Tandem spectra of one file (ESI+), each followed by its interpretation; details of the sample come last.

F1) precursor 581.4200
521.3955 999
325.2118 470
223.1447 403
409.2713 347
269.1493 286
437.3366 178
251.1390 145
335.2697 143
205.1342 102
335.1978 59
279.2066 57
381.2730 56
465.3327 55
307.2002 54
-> Unknown. Observed at 5.7 min.

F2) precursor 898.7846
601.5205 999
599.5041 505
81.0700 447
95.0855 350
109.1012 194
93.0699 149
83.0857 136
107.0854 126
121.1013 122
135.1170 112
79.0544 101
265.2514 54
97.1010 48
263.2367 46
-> Level 3: TG 54:5 | C57H100O6 | [M+NH4]+. Observed at 6.0 min.
Peaks:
  79.0544 C6H7+
  81.0700 C6H9+
  83.0857 C6H11+
  93.0699 C7H9+
  95.0855 C7H11+
  97.1010 C7H13+
  107.0854 C8H11+
  109.1012 C8H13+
  121.1013 C9H13+
  135.1170 C10H15+
  263.2367 C18H31O+
  599.5041 C39H67O4+
  601.5205 C39H69O4+

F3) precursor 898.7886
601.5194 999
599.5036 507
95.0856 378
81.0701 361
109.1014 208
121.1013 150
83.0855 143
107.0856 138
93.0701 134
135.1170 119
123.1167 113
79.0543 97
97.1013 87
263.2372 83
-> triacylglycerol; TG 54:5; C57H100O6; [M+NH4]+. Observed at 6.3 min.
Peaks:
  79.0543 C6H7+
  81.0701 C6H9+
  83.0855 C6H11+
  93.0701 C7H9+
  95.0856 C7H11+
  97.1013 C7H13+
  107.0856 C8H11+
  109.1014 C8H13+
  121.1013 C9H13+
  123.1167 C9H15+
  135.1170 C10H15+
  263.2372 C18H31O+
  599.5036 C39H67O4+
  601.5194 C39H69O4+

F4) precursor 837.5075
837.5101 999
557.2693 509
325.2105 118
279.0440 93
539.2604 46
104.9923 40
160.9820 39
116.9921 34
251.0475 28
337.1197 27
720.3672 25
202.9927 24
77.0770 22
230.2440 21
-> Unknown. Observed at 6.5 min.

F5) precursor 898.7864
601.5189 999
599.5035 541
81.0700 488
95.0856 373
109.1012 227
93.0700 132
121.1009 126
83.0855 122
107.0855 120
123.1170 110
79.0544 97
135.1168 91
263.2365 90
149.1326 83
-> triacylglycerol; TG 54:5; C57H100O6; [M+NH4]+. Observed at 6.3 min.
Peaks:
  79.0544 C6H7+
  81.0700 C6H9+
  83.0855 C6H11+
  93.0700 C7H9+
  95.0856 C7H11+
  107.0855 C8H11+
  109.1012 C8H13+
  121.1009 C9H13+
  123.1170 C9H15+
  135.1168 C10H15+
  149.1326 C11H17+
  263.2365 C18H31O+
  599.5035 C39H67O4+
  601.5189 C39H69O4+

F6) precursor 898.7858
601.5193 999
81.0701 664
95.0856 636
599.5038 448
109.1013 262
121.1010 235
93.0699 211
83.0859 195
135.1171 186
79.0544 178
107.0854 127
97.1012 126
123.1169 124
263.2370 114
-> Lipid: TG 54:5 (C57H100O6, [M+NH4]+). Observed at 6.5 min.
Peaks:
  79.0544 C6H7+
  81.0701 C6H9+
  83.0859 C6H11+
  93.0699 C7H9+
  95.0856 C7H11+
  97.1012 C7H13+
  107.0854 C8H11+
  109.1013 C8H13+
  121.1010 C9H13+
  123.1169 C9H15+
  135.1171 C10H15+
  263.2370 C18H31O+
  599.5038 C39H67O4+
  601.5193 C39H69O4+

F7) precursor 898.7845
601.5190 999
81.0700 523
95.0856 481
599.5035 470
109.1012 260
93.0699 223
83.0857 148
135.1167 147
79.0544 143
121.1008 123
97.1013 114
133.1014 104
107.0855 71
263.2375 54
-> triacylglycerol; TG 54:5; C57H100O6; [M+NH4]+. Observed at 5.8 min.
Peaks:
  79.0544 C6H7+
  81.0700 C6H9+
  83.0857 C6H11+
  93.0699 C7H9+
  95.0856 C7H11+
  97.1013 C7H13+
  107.0855 C8H11+
  109.1012 C8H13+
  121.1008 C9H13+
  133.1014 C10H13+
  135.1167 C10H15+
  263.2375 C18H31O+
  599.5035 C39H67O4+
  601.5190 C39H69O4+

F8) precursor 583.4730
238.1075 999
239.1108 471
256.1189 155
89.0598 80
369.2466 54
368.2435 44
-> Unassigned. Observed at 5.9 min.

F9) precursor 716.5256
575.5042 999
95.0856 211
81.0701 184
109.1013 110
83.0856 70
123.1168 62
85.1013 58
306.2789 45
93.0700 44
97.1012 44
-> Composition C39H75NO8P+; not identified further. Class: Glycerophospholipids. Observed at 5.6 min.
Peaks:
  81.0701 C6H9+
  83.0856 C6H11+
  85.1013 C6H13+
  93.0700 C7H9+
  95.0856 C7H11+
  97.1012 C7H13+
  109.1013 C8H13+
  123.1168 C9H15+
  306.2789 C20H36NO+
  575.5042 C37H67O4+

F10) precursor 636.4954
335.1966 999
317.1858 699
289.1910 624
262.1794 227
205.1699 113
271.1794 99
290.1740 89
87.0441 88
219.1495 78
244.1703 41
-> Unassigned. Observed at 5.9 min.

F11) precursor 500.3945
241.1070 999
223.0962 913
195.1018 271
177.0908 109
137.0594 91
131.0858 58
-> Precursor ion composition C28H54NO6+; no structure assigned. Observed at 5.9 min.
Peaks:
  131.0858 C10H11+
  137.0594 C8H9O2+
  177.0908 C11H13O2+
  195.1018 C11H15O3+
  223.0962 C12H15O4+
  241.1070 C12H17O5+

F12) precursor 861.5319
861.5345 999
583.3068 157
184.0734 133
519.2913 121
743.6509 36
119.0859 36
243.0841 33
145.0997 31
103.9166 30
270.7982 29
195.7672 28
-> No annotation. Observed at 5.6 min.

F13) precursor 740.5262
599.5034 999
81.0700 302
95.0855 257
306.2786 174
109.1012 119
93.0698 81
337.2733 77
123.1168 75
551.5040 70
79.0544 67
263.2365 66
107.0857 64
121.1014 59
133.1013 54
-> [M+H]+ of PE 36:4, C41H74NO8P (rule-based lipid annotation). Observed at 5.6 min.
Peaks:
  79.0544 C6H7+
  81.0700 C6H9+
  93.0698 C7H9+
  95.0855 C7H11+
  107.0857 C8H11+
  109.1012 C8H13+
  121.1014 C9H13+
  123.1168 C9H15+
  133.1013 C10H13+
  263.2365 C18H31O+
  306.2786 C20H36NO+
  337.2733 C21H37O3+
  551.5040 C35H67O4+
  599.5034 C39H67O4+

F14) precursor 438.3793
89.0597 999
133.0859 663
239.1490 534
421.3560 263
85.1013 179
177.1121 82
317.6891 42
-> Ion C23H52NO6+, likely [M+NH4]+ of C23H48O6; structure open. Class: Organooxygen compounds. Observed at 5.6 min.
Peaks:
  85.1013 C6H13+
  239.1490 C10H23O6+
Possible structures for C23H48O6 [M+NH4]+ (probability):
  2-[2-[2-[2-(2-tridecoxyethoxy)ethoxy]ethoxy]ethoxy]ethanol, CCCCCCCCCCCCCOCCOCCOCCOCCOCCO 30%
  something else 70%

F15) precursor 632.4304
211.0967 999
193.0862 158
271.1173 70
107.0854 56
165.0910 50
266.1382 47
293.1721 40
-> Unassigned. Observed at 5.8 min.

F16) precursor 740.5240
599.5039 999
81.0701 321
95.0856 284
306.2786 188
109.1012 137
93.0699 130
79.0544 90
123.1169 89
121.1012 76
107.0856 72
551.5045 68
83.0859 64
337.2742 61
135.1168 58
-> Fragments are those of a phosphatidylethanolamine. Mass fits PE 36:4, C41H74NO8P, as [M+H]+. Observed at 5.6 min.
Peaks:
  79.0544 C6H7+
  81.0701 C6H9+
  83.0859 C6H11+
  93.0699 C7H9+
  95.0856 C7H11+
  107.0856 C8H11+
  109.1012 C8H13+
  121.1012 C9H13+
  123.1169 C9H15+
  135.1168 C10H15+
  306.2786 C20H36NO+
  337.2742 C21H37O3+
  551.5045 C35H67O4+
  599.5039 C39H67O4+

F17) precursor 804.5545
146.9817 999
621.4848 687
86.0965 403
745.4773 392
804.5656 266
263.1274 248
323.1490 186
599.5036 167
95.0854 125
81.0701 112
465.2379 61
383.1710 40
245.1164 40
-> Ion C44H80NNaO8P+, likely [M+Na]+ of C44H80NO8P; structure open. Class: Glycerophospholipids. Observed at 5.8 min.
Peaks:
  81.0701 C6H9+
  86.0965 C5H12N+
  95.0854 C7H11+
  146.9817 C2H5NaO4P+
  245.1164 C15H17O3+
  263.1274 C15H19O4+
  465.2379 C23H39NaO6P+
  745.4773 C41H71NaO8P+

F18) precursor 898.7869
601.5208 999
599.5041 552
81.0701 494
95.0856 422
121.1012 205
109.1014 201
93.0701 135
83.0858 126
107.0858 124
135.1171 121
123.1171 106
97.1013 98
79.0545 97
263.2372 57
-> triacylglycerol; TG 54:5; C57H100O6; [M+NH4]+. Observed at 5.7 min.
Peaks:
  79.0545 C6H7+
  81.0701 C6H9+
  83.0858 C6H11+
  93.0701 C7H9+
  95.0856 C7H11+
  97.1013 C7H13+
  107.0858 C8H11+
  109.1014 C8H13+
  121.1012 C9H13+
  123.1171 C9H15+
  135.1171 C10H15+
  263.2372 C18H31O+
  599.5041 C39H67O4+
  601.5208 C39H69O4+

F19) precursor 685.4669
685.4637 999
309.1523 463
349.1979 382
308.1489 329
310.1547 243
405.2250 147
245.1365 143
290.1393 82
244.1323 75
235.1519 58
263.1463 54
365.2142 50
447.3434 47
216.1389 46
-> Not annotated. Observed at 6.0 min.

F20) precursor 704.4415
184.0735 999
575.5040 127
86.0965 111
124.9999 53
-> Unassigned. Observed at 5.5 min.

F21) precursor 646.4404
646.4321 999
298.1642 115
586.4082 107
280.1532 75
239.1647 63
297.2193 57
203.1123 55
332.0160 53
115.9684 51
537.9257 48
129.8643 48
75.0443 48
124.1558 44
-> No annotation. Observed at 5.8 min.

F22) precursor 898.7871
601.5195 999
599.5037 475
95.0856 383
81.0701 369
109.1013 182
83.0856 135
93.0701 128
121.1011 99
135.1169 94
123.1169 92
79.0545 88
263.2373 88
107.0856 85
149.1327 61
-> [M+NH4]+ of TG 54:5, C57H100O6 (rule-based lipid annotation). Observed at 6.2 min.
Peaks:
  79.0545 C6H7+
  81.0701 C6H9+
  83.0856 C6H11+
  93.0701 C7H9+
  95.0856 C7H11+
  107.0856 C8H11+
  109.1013 C8H13+
  121.1011 C9H13+
  123.1169 C9H15+
  135.1169 C10H15+
  149.1327 C11H17+
  263.2373 C18H31O+
  599.5037 C39H67O4+
  601.5195 C39H69O4+

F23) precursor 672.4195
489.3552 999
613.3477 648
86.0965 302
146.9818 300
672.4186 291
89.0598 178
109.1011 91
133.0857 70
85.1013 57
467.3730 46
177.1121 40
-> [M+Na]+ of PC 25:1;O, C33H64NO9P. Observed at 5.6 min.
Peaks:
  85.1013 C6H13+
  86.0965 C5H12N+
  109.1011 C8H13+
  146.9818 C2H5NaO4P+
  467.3730 C28H51O5+
  489.3552 C28H50NaO5+
  613.3477 C30H55NaO9P+
  672.4186 C33H64NNaO9P+ (precursor)

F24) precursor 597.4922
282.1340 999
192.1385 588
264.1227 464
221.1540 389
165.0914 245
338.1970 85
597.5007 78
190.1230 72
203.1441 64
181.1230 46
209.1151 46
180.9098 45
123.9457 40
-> No annotation. Observed at 6.2 min.

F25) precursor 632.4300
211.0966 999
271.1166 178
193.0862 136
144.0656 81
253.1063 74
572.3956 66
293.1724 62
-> Not annotated. Observed at 5.8 min.

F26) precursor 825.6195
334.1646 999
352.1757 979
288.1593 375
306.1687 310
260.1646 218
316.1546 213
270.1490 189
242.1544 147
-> Unassigned. Observed at 6.4 min.

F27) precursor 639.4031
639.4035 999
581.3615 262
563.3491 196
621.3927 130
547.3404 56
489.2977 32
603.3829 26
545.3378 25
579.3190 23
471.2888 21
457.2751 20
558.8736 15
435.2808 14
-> Unassigned. Observed at 5.5 min.

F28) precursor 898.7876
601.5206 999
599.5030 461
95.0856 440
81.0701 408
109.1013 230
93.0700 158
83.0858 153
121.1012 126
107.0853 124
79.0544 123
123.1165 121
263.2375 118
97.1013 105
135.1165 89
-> [M+NH4]+ of TG 54:5, C57H100O6 (rule-based lipid annotation). Observed at 6.1 min.
Peaks:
  79.0544 C6H7+
  81.0701 C6H9+
  83.0858 C6H11+
  93.0700 C7H9+
  95.0856 C7H11+
  97.1013 C7H13+
  107.0853 C8H11+
  109.1013 C8H13+
  121.1012 C9H13+
  123.1165 C9H15+
  135.1165 C10H15+
  263.2375 C18H31O+
  599.5030 C39H67O4+
  601.5206 C39H69O4+

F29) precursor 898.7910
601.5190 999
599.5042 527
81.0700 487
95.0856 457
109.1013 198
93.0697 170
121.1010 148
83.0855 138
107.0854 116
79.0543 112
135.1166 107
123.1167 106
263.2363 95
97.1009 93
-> Ion C57H104NO6+, likely [M+NH4]+ of C57H100O6; structure open. Class: Glycerolipids. Observed at 6.2 min.
Peaks:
  79.0543 C6H7+
  81.0700 C6H9+
  83.0855 C6H11+
  93.0697 C7H9+
  95.0856 C7H11+
  97.1009 C7H13+
  107.0854 C8H11+
  109.1013 C8H13+
  121.1010 C9H13+
  123.1167 C9H15+
  135.1166 C10H15+
  263.2363 C18H31O+
  599.5042 C39H67O4+
  601.5190 C39H69O4+

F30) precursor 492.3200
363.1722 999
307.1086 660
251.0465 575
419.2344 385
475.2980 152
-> Unknown. Observed at 5.9 min.

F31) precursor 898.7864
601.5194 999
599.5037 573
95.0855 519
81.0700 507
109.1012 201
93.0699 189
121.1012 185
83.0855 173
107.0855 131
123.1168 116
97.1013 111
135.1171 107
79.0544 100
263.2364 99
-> Lipid: TG 54:5 (C57H100O6, [M+NH4]+). Observed at 6.4 min.
Peaks:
  79.0544 C6H7+
  81.0700 C6H9+
  83.0855 C6H11+
  93.0699 C7H9+
  95.0855 C7H11+
  97.1013 C7H13+
  107.0855 C8H11+
  109.1012 C8H13+
  121.1012 C9H13+
  123.1168 C9H15+
  135.1171 C10H15+
  263.2364 C18H31O+
  599.5037 C39H67O4+
  601.5194 C39H69O4+

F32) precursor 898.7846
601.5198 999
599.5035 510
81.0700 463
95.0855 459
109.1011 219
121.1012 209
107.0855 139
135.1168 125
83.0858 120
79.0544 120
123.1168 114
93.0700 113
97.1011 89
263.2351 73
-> triacylglycerol; TG 54:5; C57H100O6; [M+NH4]+. Observed at 5.9 min.
Peaks:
  79.0544 C6H7+
  81.0700 C6H9+
  83.0858 C6H11+
  93.0700 C7H9+
  95.0855 C7H11+
  97.1011 C7H13+
  107.0855 C8H11+
  109.1011 C8H13+
  121.1012 C9H13+
  123.1168 C9H15+
  135.1168 C10H15+
  599.5035 C39H67O4+
  601.5198 C39H69O4+

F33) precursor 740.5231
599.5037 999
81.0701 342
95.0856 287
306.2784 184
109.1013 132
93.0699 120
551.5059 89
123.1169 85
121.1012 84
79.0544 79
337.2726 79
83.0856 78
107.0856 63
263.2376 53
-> Lipid: PE 36:4 (C41H74NO8P, [M+H]+). Observed at 5.6 min.
Peaks:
  79.0544 C6H7+
  81.0701 C6H9+
  83.0856 C6H11+
  93.0699 C7H9+
  95.0856 C7H11+
  107.0856 C8H11+
  109.1013 C8H13+
  121.1012 C9H13+
  123.1169 C9H15+
  263.2376 C18H31O+
  306.2784 C20H36NO+
  337.2726 C21H37O3+
  599.5037 C39H67O4+

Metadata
Sample origin: Zea mays, Bacillus subtilis
Acquired on: Q-Exactive
Preparation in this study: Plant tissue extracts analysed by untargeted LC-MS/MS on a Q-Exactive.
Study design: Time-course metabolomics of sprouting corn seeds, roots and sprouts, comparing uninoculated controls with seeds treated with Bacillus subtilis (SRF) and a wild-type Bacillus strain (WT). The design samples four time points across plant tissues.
Time: time point T4
Material: sprout
Title: Corn Time Laps II
Repository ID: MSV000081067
